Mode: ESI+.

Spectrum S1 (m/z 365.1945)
TOP (>70%):
365.194 [precursor]
HIGH (30-70%):
99.044 [C5H7O2+] 137.096 [C9H13O+] 175.111 [C12H15O+ (C8H14O5 lost)] 203.106 [C13H15O2+ (C7H14O4 lost)]
MID (10-30%):
83.049 [C5H7O+] 93.070 [C7H9+] 95.085 [C7H11+] 97.065 [C6H9O+] 105.070 [C8H9+] 107.085 [C8H11+] 109.101 [C8H13+] 119.085 [C9H11+] 125.059 [C7H9O2+] 133.101 [C10H13+] 135.080 [C9H11O+] 147.080 [C10H11O+] 147.116 [C11H15+] 157.101 [C12H13+] 163.075 [C10H11O2+] 165.091 [C10H13O2+] 185.096 [C13H13O+ (C7H16O5 lost)] 193.122 [C12H17O2+ (C8H12O4 lost)] 221.116 [C13H17O3+ (C7H12O3 lost)] 239.126 283.168 [C19H23O2+ (CH6O4 lost)] 329.174 [C20H25O4+ (2 H2O lost)] 347.184 [C20H27O5+ (H2O lost)]
Result: Composition C20H29O6+; not identified further. RT 207 s.

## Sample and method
Organism: Alternaria
MS platform: Q Exactive
Run details: method: C18 reverse phase, positive ESI, Q Exactive; extract: ethyl acetate; time: 3 weeks; material: fungal culture extract
Study: Chemical and Genetic Fungal Diversity
Tags: LCMS, ALTERNARIA
MassIVE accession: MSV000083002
